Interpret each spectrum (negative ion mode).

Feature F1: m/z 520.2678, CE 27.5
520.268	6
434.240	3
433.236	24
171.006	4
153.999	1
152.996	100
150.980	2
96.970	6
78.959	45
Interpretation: Likely formula C24H44NO9P ([M-H]-, ion C24H43NO9P-). (p = 1.00).
Annotated peaks: 520.268 C24H43NO9P- precursor | 433.236 C21H38O7P- (C3H5NO2 lost) | 171.006 C3H8O6P- | 152.996 C3H6O5P- | 96.970 H2O4P- | 78.959 O3P-

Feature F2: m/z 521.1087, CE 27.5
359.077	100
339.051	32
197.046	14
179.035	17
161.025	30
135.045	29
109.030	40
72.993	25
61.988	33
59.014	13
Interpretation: Composition C27H21O11-; not identified further. (p = 1.00).
Annotated peaks: 359.077 C18H15O8- | 339.051 C18H11O7- | 197.046 C9H9O5- | 179.035 C9H7O4- | 161.025 C9H5O3- | 135.045 C8H7O2- | 109.030 C6H5O2- | 72.993 C2HO3- | 59.014 C2H3O2-

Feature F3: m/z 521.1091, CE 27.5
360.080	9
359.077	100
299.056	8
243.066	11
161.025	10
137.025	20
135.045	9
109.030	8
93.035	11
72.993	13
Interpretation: Likely formula C27H22O11 ([M-H]-, ion C27H21O11-). (p = 0.99).
Annotated peaks: 359.077 C18H15O8- | 299.056 C16H11O6- | 243.066 C14H11O4- | 161.025 C9H5O3- | 137.025 C7H5O3- | 135.045 C8H7O2- | 109.030 C6H5O2- | 93.035 C6H5O- | 72.993 C2HO3-

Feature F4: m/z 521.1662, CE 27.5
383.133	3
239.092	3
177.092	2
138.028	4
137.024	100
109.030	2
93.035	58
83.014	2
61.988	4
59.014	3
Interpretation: Likely formula C25H30O12 ([M-H]-, ion C25H29O12-). (p = 0.95).
Structure candidates for C25H30O12 [M-H]-, most likely first: 6% O=C(OCC1(O)COC(OC2C(OCc3ccccc3)OC(CO)C(O)C2O)C1O)c1ccc(O)cc1 (in silico) | 4% O=C(OCc1ccccc1)c1ccccc1OC1OC(CO)C(O)C(O)C1OC1OCC(O)(CO)C1O | 90% not listed
Annotated peaks: 137.024 C7H5O3- | 93.035 C6H5O-

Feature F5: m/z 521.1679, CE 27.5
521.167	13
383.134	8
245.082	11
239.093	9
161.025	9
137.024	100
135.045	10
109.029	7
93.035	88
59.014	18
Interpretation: Likely formula C25H30O12 ([M-H]-, ion C25H29O12-). (p = 0.92).
Annotated peaks: 521.167 C25H29O12- precursor | 245.082 C14H13O4- | 239.093 C12H15O5- | 161.025 C9H5O3- | 137.024 C7H5O3- | 135.045 C8H7O2- | 109.029 C6H5O2- | 93.035 C6H5O- | 59.014 C2H3O2-

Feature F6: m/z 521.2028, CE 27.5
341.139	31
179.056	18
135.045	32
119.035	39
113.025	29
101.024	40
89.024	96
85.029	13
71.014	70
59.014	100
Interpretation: Likely formula C26H34O11 ([M-H]-, ion C26H33O11-). Likely class: Lignan glycosides. (p = 0.99).
Annotated peaks: 341.139 C20H21O5- | 179.056 C6H11O6- | 135.045 C8H7O2- | 119.035 C4H7O4- | 113.025 C5H5O3- | 101.024 C4H5O3- | 89.024 C3H5O3- | 85.029 C4H5O2- | 71.014 C3H3O2- | 59.014 C2H3O2-

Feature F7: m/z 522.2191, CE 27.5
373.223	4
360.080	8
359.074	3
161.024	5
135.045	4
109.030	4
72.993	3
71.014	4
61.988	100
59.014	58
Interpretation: Not annotated.

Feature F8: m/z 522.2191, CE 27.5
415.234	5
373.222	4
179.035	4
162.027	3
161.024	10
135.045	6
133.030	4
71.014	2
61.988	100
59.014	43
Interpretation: Unknown.

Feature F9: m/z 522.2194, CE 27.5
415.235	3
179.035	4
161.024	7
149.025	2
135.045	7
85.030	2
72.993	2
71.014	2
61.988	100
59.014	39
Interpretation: Formula only (level 4): ion C22H36NO13-; adduct uncertain.
Annotated peaks: 161.024 C9H5O3- | 135.045 C8H7O2- | 59.014 C2H3O2-

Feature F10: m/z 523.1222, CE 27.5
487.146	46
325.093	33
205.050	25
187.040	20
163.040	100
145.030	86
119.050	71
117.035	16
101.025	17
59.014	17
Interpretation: Composition C21H28ClO13-; not identified further. Likely class: Cinnamic acids and derivatives. (p = 1.00).
Annotated peaks: 487.146 C21H27O13- (HCl lost) | 205.050 C11H9O4- | 187.040 C11H7O3- | 163.040 C9H7O3- | 145.030 C9H5O2- | 119.050 C8H7O- | 117.035 C8H5O- | 101.025 C4H5O3- | 59.014 C2H3O2-

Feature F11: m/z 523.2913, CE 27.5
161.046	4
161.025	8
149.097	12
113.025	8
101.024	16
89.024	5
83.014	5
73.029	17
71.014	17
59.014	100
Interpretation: Ion formula probably C28H43O9-. (p = 0.66).
Structure candidates for C28H44O9 [M-H]-, most likely first: 8% Xylongoic acid C, CC(=O)OCC1OC(OCCC2(C)CCC3C(=CCC4C(C)(C(=O)O)CCCC34C)C2)C(O)C(O)C1O | 7% CC(=O)OC1C(OCCC2(C)CCC3C(=CCC4C(C)(C(=O)O)CCCC34C)C2)OC(CO)C(O)C1O (in silico) | 3% C=CC(C)(CCC1C(=C)CCC2C(C)(C(=O)O)CCCC12C)OC1OC(CO)C(O)C(O)C1OC(C)=O (in silico) | 82% not listed
Annotated peaks: 161.046 C6H9O5- | 161.025 C9H5O3- | 149.097 C10H13O- | 113.025 C5H5O3- | 101.024 C4H5O3- | 89.024 C3H5O3- | 83.014 C4H3O2- | 73.029 C3H5O2- | 71.014 C3H3O2- | 59.014 C2H3O2-

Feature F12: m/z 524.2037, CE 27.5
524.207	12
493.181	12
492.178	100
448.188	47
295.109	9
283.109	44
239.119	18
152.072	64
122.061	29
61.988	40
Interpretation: Composition C27H30N3O8-; not identified further. (p = 0.97).
Annotated peaks: 524.207 C27H30N3O8- precursor | 492.178 C26H26N3O7- (CH4O lost) | 448.188 C25H26N3O5- (C2H4O3 lost) | 295.109 C17H15N2O3- | 283.109 C16H15N2O3- | 239.119 C15H15N2O- | 152.072 C8H10NO2- | 122.061 C7H8NO-

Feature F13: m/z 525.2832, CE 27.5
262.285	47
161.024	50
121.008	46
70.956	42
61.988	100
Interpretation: No confident match or formula.

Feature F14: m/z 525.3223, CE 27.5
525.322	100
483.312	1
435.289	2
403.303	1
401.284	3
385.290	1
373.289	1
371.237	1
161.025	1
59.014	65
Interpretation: Likely formula C32H46O6 ([M-H]-, ion C32H45O6-). (p = 0.98).
Annotated peaks: 525.322 C32H45O6- precursor | 59.014 C2H3O2-

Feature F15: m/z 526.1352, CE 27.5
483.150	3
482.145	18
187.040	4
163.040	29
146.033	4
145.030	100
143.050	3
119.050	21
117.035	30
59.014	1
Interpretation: Likely formula C26H25NO11 ([M-H]-, ion C26H24NO11-). (p = 0.98).
Annotated peaks: 482.145 C25H24NO9- (CO2 lost) | 187.040 C11H7O3- | 163.040 C9H7O3- | 145.030 C9H5O2- | 119.050 C8H7O- | 117.035 C8H5O-

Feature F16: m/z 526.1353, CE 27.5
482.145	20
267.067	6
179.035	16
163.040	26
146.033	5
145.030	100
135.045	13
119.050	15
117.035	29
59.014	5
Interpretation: Likely formula C26H25NO11 ([M-H]-, ion C26H24NO11-). Likely class: Organooxygen compounds. (p = 0.97).
Annotated peaks: 267.067 C16H11O4- | 179.035 C9H7O4- | 163.040 C9H7O3- | 145.030 C9H5O2- | 135.045 C8H7O2- | 119.050 C8H7O- | 117.035 C8H5O- | 59.014 C2H3O2-

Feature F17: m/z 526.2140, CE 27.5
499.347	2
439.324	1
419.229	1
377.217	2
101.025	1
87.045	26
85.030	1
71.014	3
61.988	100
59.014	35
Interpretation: Level 4: C21H36NO14-.
Annotated peaks: 87.045 C4H7O2- | 59.014 C2H3O2-

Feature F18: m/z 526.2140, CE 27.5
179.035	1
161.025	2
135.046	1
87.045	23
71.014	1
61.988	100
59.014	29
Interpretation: Formula only (level 4): ion C21H36NO14-; adduct uncertain.
Annotated peaks: 87.045 C4H7O2- | 59.014 C2H3O2-

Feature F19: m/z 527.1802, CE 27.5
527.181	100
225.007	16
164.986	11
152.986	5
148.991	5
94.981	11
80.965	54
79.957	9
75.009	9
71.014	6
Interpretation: Likely formula C21H36O13S ([M-H]-, ion C21H35O13S-). (p = 0.97).
Annotated peaks: 527.181 C21H35O13S- precursor | 225.007 C6H9O7S- | 164.986 C4H5O5S- | 152.986 C3H5O5S- | 148.991 C4H5O4S- | 94.981 CH3O3S- | 80.965 HO3S- | 75.009 C2H3O3- | 71.014 C3H3O2-

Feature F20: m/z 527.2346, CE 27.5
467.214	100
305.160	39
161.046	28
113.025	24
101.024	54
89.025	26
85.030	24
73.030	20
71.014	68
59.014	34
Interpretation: Composition C22H39O14-; not identified further. (p = 0.99).
Annotated peaks: 467.214 C20H35O12- (C2H4O2 lost) | 161.046 C6H9O5- | 113.025 C5H5O3- | 101.024 C4H5O3- | 89.025 C3H5O3- | 85.030 C4H5O2- | 73.030 C3H5O2- | 71.014 C3H3O2- | 59.014 C2H3O2-

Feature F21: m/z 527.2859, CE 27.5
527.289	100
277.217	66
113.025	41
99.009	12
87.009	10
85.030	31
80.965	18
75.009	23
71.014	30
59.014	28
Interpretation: Likely formula C27H44O10 ([M-H]-, ion C27H43O10-). (p = 0.98).
Structure candidates for C27H44O10 [M-H]-, most likely first: 15% CCC=CCC=CCC=CCCCCCCCC(=O)OCC(O)COC1OC(C(=O)O)C(O)C(O)C1O (in silico) | 3% CCC=CCC=CCC=CCCCCCCCC(=O)OCC(CO)OC1OC(C(=O)O)C(O)C(O)C1O (in silico) | 82% not listed
Annotated peaks: 527.289 C27H43O10- precursor | 277.217 C18H29O2- | 113.025 C5H5O3- | 99.009 C4H3O3- | 87.009 C3H3O3- | 85.030 C4H5O2- | 75.009 C2H3O3- | 71.014 C3H3O2- | 59.014 C2H3O2-

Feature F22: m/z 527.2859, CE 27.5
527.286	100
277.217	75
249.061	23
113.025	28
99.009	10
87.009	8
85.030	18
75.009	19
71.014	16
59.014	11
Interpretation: Composition C27H43O10-; not identified further. (p = 0.99).
Annotated peaks: 527.286 C27H43O10- precursor | 277.217 C18H29O2- | 249.061 C9H13O8- | 113.025 C5H5O3- | 99.009 C4H3O3- | 87.009 C3H3O3- | 85.030 C4H5O2- | 75.009 C2H3O3- | 71.014 C3H3O2- | 59.014 C2H3O2-

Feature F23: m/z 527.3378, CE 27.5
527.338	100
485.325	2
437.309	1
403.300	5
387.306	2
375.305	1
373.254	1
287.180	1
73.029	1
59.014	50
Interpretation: Likely formula C32H48O6 ([M-H]-, ion C32H47O6-). (p = 0.99).
Structure candidates for C32H48O6 [M-H]-, most likely first: 19% C=C1C(C)CCC2(C(=O)O)CCC3(C)C(=CCC4C5(C)CC(O)C(O)C(C)(COC(C)=O)C5CCC43C)C12 | 3% CC(=O)OC1C(O)CC2(C)C(=CCC3(C)C2CC=C2C4CC(C)(C)CCC4(C(=O)O)CCC23C)C1(C)CO (in silico) | 78% not listed
Annotated peaks: 527.338 C32H47O6- precursor | 59.014 C2H3O2-

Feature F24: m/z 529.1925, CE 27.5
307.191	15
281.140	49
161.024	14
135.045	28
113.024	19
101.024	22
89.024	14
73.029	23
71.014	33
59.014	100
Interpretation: Composition C24H33O13-; not identified further. (p = 1.00).
Annotated peaks: 281.140 C15H21O5- | 161.024 C9H5O3- | 135.045 C8H7O2- | 113.024 C5H5O3- | 101.024 C4H5O3- | 89.024 C3H5O3- | 73.029 C3H5O2- | 71.014 C3H3O2- | 59.014 C2H3O2-

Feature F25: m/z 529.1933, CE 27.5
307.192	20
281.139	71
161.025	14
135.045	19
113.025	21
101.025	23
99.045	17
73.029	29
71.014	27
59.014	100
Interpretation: Composition C24H33O13-; not identified further. (p = 1.00).
Annotated peaks: 307.192 C18H27O4- | 281.139 C15H21O5- | 161.025 C9H5O3- | 135.045 C8H7O2- | 113.025 C5H5O3- | 101.025 C4H5O3- | 99.045 C5H7O2- | 73.029 C3H5O2- | 71.014 C3H3O2- | 59.014 C2H3O2-

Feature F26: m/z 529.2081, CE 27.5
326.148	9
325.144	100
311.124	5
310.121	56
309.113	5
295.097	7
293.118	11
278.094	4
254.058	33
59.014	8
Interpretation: Likely formula C28H34O10 ([M-H]-, ion C28H33O10-). (p = 0.97).
Annotated peaks: 325.144 C20H21O4- | 310.121 C19H18O4-• | 309.113 C19H17O4- | 295.097 C18H15O4- | 293.118 C19H17O3- | 254.058 C15H10O4-• | 59.014 C2H3O2-

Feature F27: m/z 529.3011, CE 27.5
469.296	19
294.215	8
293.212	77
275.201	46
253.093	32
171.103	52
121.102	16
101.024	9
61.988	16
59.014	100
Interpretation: Composition C27H45O10-; not identified further. (p = 1.00).
Annotated peaks: 293.212 C18H29O3- | 275.201 C18H27O2- | 253.093 C9H17O8- | 171.103 C9H15O3- | 121.102 C9H13- | 101.024 C4H5O3- | 59.014 C2H3O2-

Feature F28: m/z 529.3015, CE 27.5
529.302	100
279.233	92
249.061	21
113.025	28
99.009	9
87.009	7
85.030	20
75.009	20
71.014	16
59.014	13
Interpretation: Composition C27H45O10-; not identified further. (p = 1.00).
Annotated peaks: 529.302 C27H45O10- precursor | 279.233 C18H31O2- | 249.061 C9H13O8- | 113.025 C5H5O3- | 99.009 C4H3O3- | 87.009 C3H3O3- | 85.030 C4H5O2- | 75.009 C2H3O3- | 71.014 C3H3O2- | 59.014 C2H3O2-

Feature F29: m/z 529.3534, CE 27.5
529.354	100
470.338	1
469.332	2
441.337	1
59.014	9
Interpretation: Composition C32H49O6-; not identified further. (p = 0.99).
Annotated peaks: 529.354 C32H49O6- precursor | 441.337 C29H45O3- (C3H4O3 lost) | 59.014 C2H3O2-

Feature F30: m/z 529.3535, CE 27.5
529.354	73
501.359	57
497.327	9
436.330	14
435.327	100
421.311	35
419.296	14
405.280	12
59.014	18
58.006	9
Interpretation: Likely formula C32H50O6 ([M-H]-, ion C32H49O6-). (p = 0.98).
Structure candidates for C32H50O6 [M-H]-, most likely first: 7% COC(=O)C12CCC(C)(C)CC1C1=CCC3C4(C)CC(OC)C(O)C(C)(C(=O)O)C4CCC3(C)C1(C)CC2 | 5% COC(=O)C1(C)C(O)C(OC)CC2(C)C1CCC1(C)C2CC=C2C3CC(C)(C)CCC3(C(=O)O)CCC21C | 88% not listed
Annotated peaks: 529.354 C32H49O6- precursor | 501.359 C31H49O5- (CO lost) | 435.327 C30H43O2- (C2H6O4 lost) | 421.311 C29H41O2- | 419.296 C29H39O2- | 59.014 C2H3O2-

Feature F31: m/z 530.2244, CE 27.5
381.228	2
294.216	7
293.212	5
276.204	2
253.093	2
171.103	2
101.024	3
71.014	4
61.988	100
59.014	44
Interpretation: Level 4: C24H36NO12-.
Annotated peaks: 293.212 C18H29O3- | 71.014 C3H3O2- | 59.014 C2H3O2-

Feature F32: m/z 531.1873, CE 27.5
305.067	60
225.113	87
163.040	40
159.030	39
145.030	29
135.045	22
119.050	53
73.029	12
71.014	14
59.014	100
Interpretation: Composition C27H31O11-; not identified further. (p = 0.95).
Annotated peaks: 305.067 C15H13O7- | 225.113 C12H17O4- | 163.040 C9H7O3- | 159.030 C6H7O5- | 145.030 C9H5O2- | 135.045 C8H7O2- | 119.050 C8H7O- | 73.029 C3H5O2- | 71.014 C3H3O2- | 59.014 C2H3O2-

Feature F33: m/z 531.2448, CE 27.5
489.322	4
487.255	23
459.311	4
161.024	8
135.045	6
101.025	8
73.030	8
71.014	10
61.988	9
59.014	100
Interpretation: Composition C25H39O12-; not identified further. (p = 0.96).
Annotated peaks: 487.255 C24H39O10- (CO2 lost) | 161.024 C9H5O3- | 135.045 C8H7O2- | 101.025 C4H5O3- | 73.030 C3H5O2- | 71.014 C3H3O2- | 59.014 C2H3O2-

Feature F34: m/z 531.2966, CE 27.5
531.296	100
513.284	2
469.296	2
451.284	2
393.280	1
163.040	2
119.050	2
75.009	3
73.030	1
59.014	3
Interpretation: Composition C30H43O8-; not identified further. (p = 1.00).
Annotated peaks: 531.296 C30H43O8- precursor | 469.296 C29H41O5- (CH2O3 lost) | 393.280 C27H37O2- | 163.040 C9H7O3- | 119.050 C8H7O- | 75.009 C2H3O3- | 73.030 C3H5O2- | 59.014 C2H3O2-

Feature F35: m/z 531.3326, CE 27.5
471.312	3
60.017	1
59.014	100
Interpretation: Composition C31H47O7-; not identified further. (p = 0.98).
Annotated peaks: 59.014 C2H3O2-

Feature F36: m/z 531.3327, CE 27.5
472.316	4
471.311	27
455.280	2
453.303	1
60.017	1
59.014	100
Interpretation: Composition C31H47O7-; not identified further. (p = 0.99).
Annotated peaks: 471.311 C29H43O5- (C2H4O2 lost) | 59.014 C2H3O2-

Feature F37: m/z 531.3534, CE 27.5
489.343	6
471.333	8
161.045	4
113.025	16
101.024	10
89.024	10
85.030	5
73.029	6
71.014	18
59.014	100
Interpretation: Likely formula C28H52O9 ([M-H]-, ion C28H51O9-). (p = 0.99).
Annotated peaks: 489.343 C26H49O8- (C2H2O lost) | 471.333 C26H47O7- (C2H4O2 lost) | 161.045 C6H9O5- | 113.025 C5H5O3- | 101.024 C4H5O3- | 89.024 C3H5O3- | 85.030 C4H5O2- | 73.029 C3H5O2- | 71.014 C3H3O2- | 59.014 C2H3O2-

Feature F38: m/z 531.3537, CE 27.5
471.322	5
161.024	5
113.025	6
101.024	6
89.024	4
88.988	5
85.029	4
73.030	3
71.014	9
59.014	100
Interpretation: Likely formula C28H52O9 ([M-H]-, ion C28H51O9-). (p = 0.97).
Annotated peaks: 161.024 C9H5O3- | 113.025 C5H5O3- | 101.024 C4H5O3- | 89.024 C3H5O3- | 88.988 C2HO4- | 71.014 C3H3O2- | 59.014 C2H3O2-

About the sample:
Species named by the depositors: Perilla frutescens
Mass spectrometer: Q Exactive
Dataset: Reference metabolome of Perilla frutescens, several tissues, redundant spectra removed
